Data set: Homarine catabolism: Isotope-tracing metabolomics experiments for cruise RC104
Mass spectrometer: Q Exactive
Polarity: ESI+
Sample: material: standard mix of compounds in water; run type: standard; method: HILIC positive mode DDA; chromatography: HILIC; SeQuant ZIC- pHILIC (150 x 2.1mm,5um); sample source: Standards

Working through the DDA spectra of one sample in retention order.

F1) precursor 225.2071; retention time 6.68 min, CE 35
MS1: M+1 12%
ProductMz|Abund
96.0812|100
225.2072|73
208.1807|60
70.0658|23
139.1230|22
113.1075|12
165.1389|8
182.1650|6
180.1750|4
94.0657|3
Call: Ion C12H25N4+, likely [M+H]+ of C12H24N4; structure open. (p = 0.92).
Fragment ions: 225.2072 precursor | 208.1807 C12H22N3+ | 182.1650 C10H20N3+ | 165.1389 C10H17N2+ | 139.1230 C8H15N2+ | 113.1075 C6H13N2+ | 96.0812 C6H10N+ | 70.0658 C4H8N+
Ranked candidates for C12H24N4 [M+H]+: CC1CC2NC(C)NC3NC(C)CC(N1)C23 (0.14) | 5,12-dimethyl-1,4,8,11-tetrazacyclotetradeca-4,11-diene, CC1=NCCNCCC(C)=NCCNCC1 (0.10) | CC1CC2NC(C)CC3NC(C)CC(N1)N32 (0.04) | none of these (0.72)

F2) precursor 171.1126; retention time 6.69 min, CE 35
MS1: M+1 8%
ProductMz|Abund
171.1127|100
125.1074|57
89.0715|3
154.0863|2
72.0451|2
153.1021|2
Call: Ion formula C8H15N2O2+; adduct and structure open. (p = 0.99).
Fragment ions: 171.1127 precursor | 125.1074 C7H13N2+ | 89.0715 C3H9N2O+

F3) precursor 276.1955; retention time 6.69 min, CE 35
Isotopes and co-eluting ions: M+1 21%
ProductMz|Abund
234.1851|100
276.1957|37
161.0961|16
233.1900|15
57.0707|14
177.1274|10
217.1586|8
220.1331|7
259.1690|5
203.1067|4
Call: Ion formula C17H26NO2+; adduct and structure open. (p = 0.93).
Fragment ions: 276.1957 precursor | 234.1851 C15H24NO+ | 233.1900 C16H25O+ | 220.1331 C13H18NO2+ | 217.1586 C15H21O+ | 203.1067 C13H15O2+ | 177.1274 C12H17O+ | 161.0961 C11H13O+ | 57.0707 C4H9+
Ranked candidates for C17H25NO2 [M+H]+: CC(C)(C)c1cc(C2CC(=O)N2)cc(C(C)(C)C)c1O (in silico) (0.10) | 3-(3,5-ditert-butyl-2-hydroxyphenyl)prop-2-enamide, CC(C)(C)c1cc(C=CC(N)=O)c(O)c(C(C)(C)C)c1 (0.03) | none of these (0.87)

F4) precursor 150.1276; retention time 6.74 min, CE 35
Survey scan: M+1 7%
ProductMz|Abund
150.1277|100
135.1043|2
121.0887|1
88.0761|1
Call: Ion formula C10H16N+; adduct and structure open. (p = 1.00).
Fragment ions: 150.1277 precursor | 135.1043 C9H13N+• | 121.0887 C8H11N+•

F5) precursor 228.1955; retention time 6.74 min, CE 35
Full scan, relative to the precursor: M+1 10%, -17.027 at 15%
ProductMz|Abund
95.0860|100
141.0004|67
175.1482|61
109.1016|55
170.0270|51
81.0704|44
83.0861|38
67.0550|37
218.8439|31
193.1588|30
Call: Ion formula C13H26NO2+; adduct and structure open. (p = 1.00).
Fragment ions: 193.1588 C13H21O+ | 175.1482 C13H19+ | 109.1016 C8H13+ | 95.0860 C7H11+ | 83.0861 C6H11+ | 81.0704 C6H9+ | 67.0550 C5H7+

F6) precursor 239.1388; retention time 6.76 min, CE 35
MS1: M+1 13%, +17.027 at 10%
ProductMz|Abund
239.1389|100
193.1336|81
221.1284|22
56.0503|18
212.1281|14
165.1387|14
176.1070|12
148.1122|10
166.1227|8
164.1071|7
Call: Ion formula C12H19N2O3+; adduct and structure open. Class: Carboxylic acids and derivatives. (p = 0.98).
Fragment ions: 239.1389 precursor | 221.1284 C12H17N2O2+ | 212.1281 C11H18NO3+ | 193.1336 C11H17N2O+ | 176.1070 C11H14NO+ | 166.1227 C10H16NO+ | 165.1387 C10H17N2+ | 164.1071 C10H14NO+ | 148.1122 C10H14N+ | 56.0503 C3H6N+

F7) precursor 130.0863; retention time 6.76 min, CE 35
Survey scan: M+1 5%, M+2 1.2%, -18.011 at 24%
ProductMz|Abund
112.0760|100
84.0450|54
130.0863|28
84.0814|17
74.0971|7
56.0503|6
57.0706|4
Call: Ion C6H12NO2+, likely [M+H]+ of C6H11NO2; structure open. (p = 0.94).
Fragment ions: 130.0863 precursor | 112.0760 C6H10NO+ | 84.0814 C5H10N+ | 84.0450 C4H6NO+ | 74.0971 C4H12N+ | 57.0706 C4H9+ | 56.0503 C3H6N+

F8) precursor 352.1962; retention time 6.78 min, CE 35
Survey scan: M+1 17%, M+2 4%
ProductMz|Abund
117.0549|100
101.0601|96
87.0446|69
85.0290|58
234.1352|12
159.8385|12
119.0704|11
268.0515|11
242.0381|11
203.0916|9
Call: Ion formula C15H30NO8+; adduct and structure open. (p = 0.96).
Fragment ions: 234.1352 C10H20NO5+ | 203.0916 C9H15O5+ | 119.0704 C5H11O3+ | 117.0549 C5H9O3+ | 101.0601 C5H9O2+ | 87.0446 C4H7O2+ | 85.0290 C4H5O2+

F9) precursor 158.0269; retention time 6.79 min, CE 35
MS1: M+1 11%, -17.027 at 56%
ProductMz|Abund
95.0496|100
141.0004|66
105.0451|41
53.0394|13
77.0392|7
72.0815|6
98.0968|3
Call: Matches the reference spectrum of Benzenesulfonamide. Formula C6H7NO2S, ion [M+H]+, structure N=S(=O)(O)c1ccccc1.
Fragment ions: 141.0004 C6H5O2S+ | 95.0496 C6H7O+ | 77.0392 C6H5+ phenyl | 53.0394 C4H5+

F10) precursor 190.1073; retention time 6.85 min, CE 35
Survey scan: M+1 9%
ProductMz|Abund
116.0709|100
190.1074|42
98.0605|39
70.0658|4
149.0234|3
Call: Ion formula C8H16NO4+; adduct and structure open. Class: Carboxylic acids and derivatives. (p = 1.00).
Fragment ions: 190.1074 precursor | 116.0709 C5H10NO2+ | 98.0605 C5H8NO+

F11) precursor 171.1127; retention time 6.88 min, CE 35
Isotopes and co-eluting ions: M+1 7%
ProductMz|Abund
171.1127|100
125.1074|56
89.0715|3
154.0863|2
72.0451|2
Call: Ion C8H15N2O2+, likely [M+H]+ of C8H14N2O2; structure open. Class: Carboxylic acids and derivatives. (p = 0.85).
Fragment ions: 171.1127 precursor | 154.0863 C8H12NO2+ | 125.1074 C7H13N2+ | 89.0715 C3H9N2O+

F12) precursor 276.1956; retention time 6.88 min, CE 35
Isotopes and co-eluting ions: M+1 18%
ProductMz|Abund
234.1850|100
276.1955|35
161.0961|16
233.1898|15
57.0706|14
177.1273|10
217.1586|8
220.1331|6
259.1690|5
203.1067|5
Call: Ion formula C17H26NO2+; adduct and structure open. (p = 0.93).
Fragment ions: 276.1955 precursor | 234.1850 C15H24NO+ | 233.1898 C16H25O+ | 220.1331 C13H18NO2+ | 217.1586 C15H21O+ | 203.1067 C13H15O2+ | 177.1273 C12H17O+ | 161.0961 C11H13O+ | 57.0706 C4H9+
Ranked candidates for C17H25NO2 [M+H]+: CC(C)(C)c1cc(C2CC(=O)N2)cc(C(C)(C)C)c1O (in silico) (0.10) | 3-(3,5-ditert-butyl-2-hydroxyphenyl)prop-2-enamide, CC(C)(C)c1cc(C=CC(N)=O)c(O)c(C(C)(C)C)c1 (0.03) | none of these (0.87)

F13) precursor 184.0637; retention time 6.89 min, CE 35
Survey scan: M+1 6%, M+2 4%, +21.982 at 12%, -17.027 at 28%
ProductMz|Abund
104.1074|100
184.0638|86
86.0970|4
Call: Ion formula C5H14NO4S+; adduct and structure open. Class: Organic sulfuric acids and derivatives. (p = 1.00).
Fragment ions: 184.0638 precursor | 104.1074 C5H14NO+ | 86.0970 C5H12N+

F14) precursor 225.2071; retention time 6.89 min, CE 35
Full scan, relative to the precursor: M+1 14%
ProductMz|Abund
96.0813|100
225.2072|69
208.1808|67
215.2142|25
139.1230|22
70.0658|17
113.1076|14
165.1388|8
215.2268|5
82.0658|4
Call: Ion C12H25N4+, likely [M+H]+ of C12H24N4; structure open. (p = 0.90).
Fragment ions: 225.2072 precursor | 208.1808 C12H22N3+ | 165.1388 C10H17N2+ | 139.1230 C8H15N2+ | 113.1076 C6H13N2+ | 96.0813 C6H10N+ | 70.0658 C4H8N+
Ranked candidates for C12H24N4 [M+H]+: CC1CC2NC(C)NC3NC(C)CC(N1)C23 (0.14) | 5,12-dimethyl-1,4,8,11-tetrazacyclotetradeca-4,11-diene, CC1=NCCNCCC(C)=NCCNCC1 (0.10) | CC1CC2NC(C)CC3NC(C)CC(N1)N32 (0.04) | none of these (0.72)

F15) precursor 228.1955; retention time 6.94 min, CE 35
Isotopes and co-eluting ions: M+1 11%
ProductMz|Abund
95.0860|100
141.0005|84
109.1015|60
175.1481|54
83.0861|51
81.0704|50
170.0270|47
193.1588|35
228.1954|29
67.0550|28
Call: Ion formula C13H26NO2+; adduct and structure open. (p = 1.00).
Fragment ions: 228.1954 precursor | 193.1588 C13H21O+ | 175.1481 C13H19+ | 109.1015 C8H13+ | 95.0860 C7H11+ | 83.0861 C6H11+ | 81.0704 C6H9+ | 67.0550 C5H7+

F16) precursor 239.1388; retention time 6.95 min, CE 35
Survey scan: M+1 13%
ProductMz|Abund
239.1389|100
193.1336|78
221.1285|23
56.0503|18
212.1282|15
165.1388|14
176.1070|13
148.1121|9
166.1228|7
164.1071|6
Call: Ion formula C12H19N2O3+; adduct and structure open. Class: Carboxylic acids and derivatives. (p = 0.98).
Fragment ions: 239.1389 precursor | 221.1285 C12H17N2O2+ | 212.1282 C11H18NO3+ | 193.1336 C11H17N2O+ | 176.1070 C11H14NO+ | 166.1228 C10H16NO+ | 165.1388 C10H17N2+ | 164.1071 C10H14NO+ | 148.1121 C10H14N+ | 56.0503 C3H6N+

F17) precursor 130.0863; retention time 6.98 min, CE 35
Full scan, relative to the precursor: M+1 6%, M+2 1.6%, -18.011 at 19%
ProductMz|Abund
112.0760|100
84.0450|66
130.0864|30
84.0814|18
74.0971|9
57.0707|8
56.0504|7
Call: Ion C6H12NO2+, likely [M+H]+ of C6H11NO2; structure open. (p = 0.80).
Fragment ions: 130.0864 precursor | 112.0760 C6H10NO+ | 84.0814 C5H10N+ | 84.0450 C4H6NO+ | 74.0971 C4H12N+ | 57.0707 C4H9+ | 56.0504 C3H6N+

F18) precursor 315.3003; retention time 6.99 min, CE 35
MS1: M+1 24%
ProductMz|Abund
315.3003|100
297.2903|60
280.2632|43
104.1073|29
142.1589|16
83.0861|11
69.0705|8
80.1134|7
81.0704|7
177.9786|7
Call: Ion formula C18H39N2O2+; adduct and structure open. (p = 0.99).
Fragment ions: 315.3003 precursor | 297.2903 C18H37N2O+ | 142.1589 C9H20N+ | 104.1073 C5H14NO+ | 83.0861 C6H11+ | 81.0704 C6H9+ | 69.0705 C5H9+

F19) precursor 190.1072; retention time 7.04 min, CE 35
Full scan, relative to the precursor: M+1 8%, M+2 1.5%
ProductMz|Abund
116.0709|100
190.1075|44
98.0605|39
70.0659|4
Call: Ion formula C8H16NO4+; adduct and structure open. Class: Carboxylic acids and derivatives. (p = 1.00).
Fragment ions: 190.1075 precursor | 116.0709 C5H10NO2+ | 98.0605 C5H8NO+

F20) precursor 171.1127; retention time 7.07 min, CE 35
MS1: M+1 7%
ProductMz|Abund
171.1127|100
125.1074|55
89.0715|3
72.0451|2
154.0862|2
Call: Ion C8H15N2O2+, likely [M+H]+ of C8H14N2O2; structure open. Class: Carboxylic acids and derivatives. (p = 0.85).
Fragment ions: 171.1127 precursor | 125.1074 C7H13N2+ | 89.0715 C3H9N2O+

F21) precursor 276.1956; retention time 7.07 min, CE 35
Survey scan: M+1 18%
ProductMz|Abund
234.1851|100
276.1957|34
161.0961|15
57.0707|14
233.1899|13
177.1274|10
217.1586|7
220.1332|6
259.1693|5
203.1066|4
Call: Ion formula C17H26NO2+; adduct and structure open. (p = 0.93).
Fragment ions: 276.1957 precursor | 259.1693 C17H23O2+ | 234.1851 C15H24NO+ | 233.1899 C16H25O+ | 220.1332 C13H18NO2+ | 217.1586 C15H21O+ | 177.1274 C12H17O+ | 161.0961 C11H13O+ | 57.0707 C4H9+
Ranked candidates for C17H25NO2 [M+H]+: CC(C)(C)c1cc(C2CC(=O)N2)cc(C(C)(C)C)c1O (in silico) (0.10) | 3-(3,5-ditert-butyl-2-hydroxyphenyl)prop-2-enamide, CC(C)(C)c1cc(C=CC(N)=O)c(O)c(C(C)(C)C)c1 (0.03) | none of these (0.87)

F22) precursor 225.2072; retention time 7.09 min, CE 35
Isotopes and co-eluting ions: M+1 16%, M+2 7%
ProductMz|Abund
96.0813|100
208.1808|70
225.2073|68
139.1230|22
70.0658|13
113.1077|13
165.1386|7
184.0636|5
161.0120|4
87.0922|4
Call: Ion C12H25N4+, likely [M+H]+ of C12H24N4; structure open. (p = 0.92).
Fragment ions: 225.2073 precursor | 208.1808 C12H22N3+ | 165.1386 C10H17N2+ | 139.1230 C8H15N2+ | 113.1077 C6H13N2+ | 96.0813 C6H10N+ | 87.0922 C4H11N2+ | 70.0658 C4H8N+
Ranked candidates for C12H24N4 [M+H]+: CC1CC2NC(C)NC3NC(C)CC(N1)C23 (0.14) | 5,12-dimethyl-1,4,8,11-tetrazacyclotetradeca-4,11-diene, CC1=NCCNCCC(C)=NCCNCC1 (0.10) | CC1CC2NC(C)CC3NC(C)CC(N1)N32 (0.04) | none of these (0.72)

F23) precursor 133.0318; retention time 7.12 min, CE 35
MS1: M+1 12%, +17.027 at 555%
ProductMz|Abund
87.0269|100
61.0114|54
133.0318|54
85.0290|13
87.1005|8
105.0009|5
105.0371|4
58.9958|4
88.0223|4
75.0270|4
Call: Ion C5H9O2S+, likely [M+H]+ of C5H8O2S; structure open. (p = 0.92).
Fragment ions: 133.0318 precursor | 105.0371 C4H9OS+ | 105.0009 C3H5O2S+ | 87.0269 C4H7S+ | 85.0290 C4H5O2+ | 61.0114 C2H5S+ | 58.9958 C2H3S+
Ranked candidates for C5H8O2S [M+H]+: 3-methylsulfanyloxolan-2-one, CSC1CCOC1=O (0.30) | none of these (0.70)

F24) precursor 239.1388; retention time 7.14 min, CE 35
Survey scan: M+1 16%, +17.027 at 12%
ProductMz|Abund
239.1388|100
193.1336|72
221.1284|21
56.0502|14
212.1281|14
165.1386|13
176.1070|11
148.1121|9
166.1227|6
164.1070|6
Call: Ion formula C12H19N2O3+; adduct and structure open. Class: Carboxylic acids and derivatives. (p = 0.98).
Fragment ions: 239.1388 precursor | 221.1284 C12H17N2O2+ | 212.1281 C11H18NO3+ | 193.1336 C11H17N2O+ | 176.1070 C11H14NO+ | 166.1227 C10H16NO+ | 165.1386 C10H17N2+ | 164.1070 C10H14NO+ | 148.1121 C10H14N+ | 56.0502 C3H6N+

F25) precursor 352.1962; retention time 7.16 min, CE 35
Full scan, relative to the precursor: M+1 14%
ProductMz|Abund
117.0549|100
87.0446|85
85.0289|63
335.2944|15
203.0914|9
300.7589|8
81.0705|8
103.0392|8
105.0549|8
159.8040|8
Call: Ion formula C15H30NO8+; adduct and structure open. (p = 0.96).
Fragment ions: 203.0914 C9H15O5+ | 117.0549 C5H9O3+ | 105.0549 C4H9O3+ | 103.0392 C4H7O3+ | 87.0446 C4H7O2+ | 85.0289 C4H5O2+ | 81.0705 C6H9+

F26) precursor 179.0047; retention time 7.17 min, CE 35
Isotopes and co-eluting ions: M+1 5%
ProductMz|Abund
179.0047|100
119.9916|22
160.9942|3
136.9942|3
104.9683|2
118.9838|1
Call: [M+H]+ of Arsenobetaine (C5H11AsO2); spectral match. C[As+](C)(C)CC(=O)[O-]. Belongs to Organic acids and derivatives > Carboxylic acids and derivatives.

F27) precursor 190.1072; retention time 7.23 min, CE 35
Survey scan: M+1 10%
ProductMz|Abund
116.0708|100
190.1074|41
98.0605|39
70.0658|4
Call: Ion formula C8H16NO4+; adduct and structure open. Class: Carboxylic acids and derivatives. (p = 1.00).
Fragment ions: 190.1074 precursor | 116.0708 C5H10NO2+ | 98.0605 C5H8NO+ | 70.0658 C4H8N+

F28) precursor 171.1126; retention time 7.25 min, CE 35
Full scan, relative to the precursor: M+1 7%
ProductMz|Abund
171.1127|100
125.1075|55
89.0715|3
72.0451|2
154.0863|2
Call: Ion C8H15N2O2+, likely [M+H]+ of C8H14N2O2; structure open. Class: Carboxylic acids and derivatives. (p = 0.85).
Fragment ions: 171.1127 precursor | 125.1075 C7H13N2+ | 89.0715 C3H9N2O+

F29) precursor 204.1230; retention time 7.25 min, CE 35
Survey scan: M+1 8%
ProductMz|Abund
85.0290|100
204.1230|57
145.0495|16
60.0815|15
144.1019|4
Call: Ion formula C9H18NO4+; adduct and structure open. Class: Carboxylic acids and derivatives. (p = 1.00).
Fragment ions: 204.1230 precursor | 145.0495 C6H9O4+ | 85.0290 C4H5O2+ | 60.0815 C3H10N+

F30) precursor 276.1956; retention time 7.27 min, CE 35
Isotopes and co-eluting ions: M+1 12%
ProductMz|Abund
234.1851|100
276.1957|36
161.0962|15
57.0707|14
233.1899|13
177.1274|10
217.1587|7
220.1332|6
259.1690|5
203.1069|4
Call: Ion formula C17H26NO2+; adduct and structure open. (p = 0.93).
Fragment ions: 276.1957 precursor | 234.1851 C15H24NO+ | 233.1899 C16H25O+ | 220.1332 C13H18NO2+ | 217.1587 C15H21O+ | 177.1274 C12H17O+ | 161.0962 C11H13O+ | 57.0707 C4H9+
Ranked candidates for C17H25NO2 [M+H]+: CC(C)(C)c1cc(C2CC(=O)N2)cc(C(C)(C)C)c1O (in silico) (0.10) | 3-(3,5-ditert-butyl-2-hydroxyphenyl)prop-2-enamide, CC(C)(C)c1cc(C=CC(N)=O)c(O)c(C(C)(C)C)c1 (0.03) | none of these (0.87)
